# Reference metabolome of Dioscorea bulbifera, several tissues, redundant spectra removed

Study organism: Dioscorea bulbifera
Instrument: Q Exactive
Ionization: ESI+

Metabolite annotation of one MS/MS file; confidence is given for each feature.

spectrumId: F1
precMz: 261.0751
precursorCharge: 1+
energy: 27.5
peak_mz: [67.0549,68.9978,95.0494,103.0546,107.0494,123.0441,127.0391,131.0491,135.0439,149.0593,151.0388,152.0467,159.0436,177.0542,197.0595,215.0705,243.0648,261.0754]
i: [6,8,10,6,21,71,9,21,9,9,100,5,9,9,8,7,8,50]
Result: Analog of piceatannol (Oc1cc(O)cc(C=Cc2ccc(O)c(O)c2)c1); mass difference +15.9949, +O. Likely C14H12O5, observed as [M+H]+. The link is tentative.
Fragment ions: 261.0754 C14H13O5+ (precursor); 243.0648 C14H11O4+; 215.0705 C13H11O3+; 197.0595 C13H9O2+; 177.0542 C10H9O3+; 159.0436 C10H7O2+; 151.0388 C8H7O3+; 135.0439 C8H7O2+; 131.0491 C9H7O+; 127.0391 C6H7O3+; 123.0441 C7H7O2+; 107.0494 C7H7O+; 95.0494 C6H7O+; 68.9978 C3HO2+

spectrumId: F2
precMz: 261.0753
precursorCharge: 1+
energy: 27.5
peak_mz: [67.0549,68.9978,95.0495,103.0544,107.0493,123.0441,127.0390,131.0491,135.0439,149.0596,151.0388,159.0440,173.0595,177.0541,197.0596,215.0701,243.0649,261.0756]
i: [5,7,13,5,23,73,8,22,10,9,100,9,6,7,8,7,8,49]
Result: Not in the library, but it fragments like piceatannol (Oc1cc(O)cc(C=Cc2ccc(O)c(O)c2)c1) offset by +15.9949 = +O. Likely C14H12O5, observed as [M+H]+. Treat the relationship as a lead only.
Fragment ions: 261.0756 C14H13O5+ (precursor); 243.0649 C14H11O4+; 215.0701 C13H11O3+; 197.0596 C13H9O2+; 177.0541 C10H9O3+; 173.0595 C11H9O2+; 159.0440 C10H7O2+; 151.0388 C8H7O3+; 135.0439 C8H7O2+; 131.0491 C9H7O+; 127.0390 C6H7O3+; 123.0441 C7H7O2+; 107.0493 C7H7O+; 95.0495 C6H7O+; 68.9978 C3HO2+

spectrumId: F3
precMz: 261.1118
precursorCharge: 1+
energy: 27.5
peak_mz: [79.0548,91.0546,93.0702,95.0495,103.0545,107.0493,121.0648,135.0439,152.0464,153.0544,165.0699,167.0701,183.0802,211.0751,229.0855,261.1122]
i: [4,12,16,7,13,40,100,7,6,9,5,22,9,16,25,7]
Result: C15H17O4+; most likely C15H16O4 as [M+H]+. No structure assigned. Class: Stilbenes.
Fragment ions: 261.1122 C15H17O4+ (precursor); 229.0855 C14H13O3+; 211.0751 C14H11O2+; 183.0802 C13H11O+; 167.0701 C9H11O3+; 165.0699 C13H9+; 153.0544 C8H9O3+; 135.0439 C8H7O2+; 121.0648 C8H9O+; 107.0493 C7H7O+; 103.0545 C8H7+; 95.0495 C6H7O+; 93.0702 C7H9+; 91.0546 C7H7+
Possible structures for C15H16O4 [M+H]+ (probability): 0.08 5-[2-(3-hydroxyphenyl)ethyl]-2-methoxybenzene-1,3-diol, COc1c(O)cc(CCc2cccc(O)c2)cc1O; 0.04 5-[2-(4-hydroxyphenyl)ethyl]-2-methoxybenzene-1,3-diol, COc1c(O)cc(CCc2ccc(O)cc2)cc1O; 0.88 something else
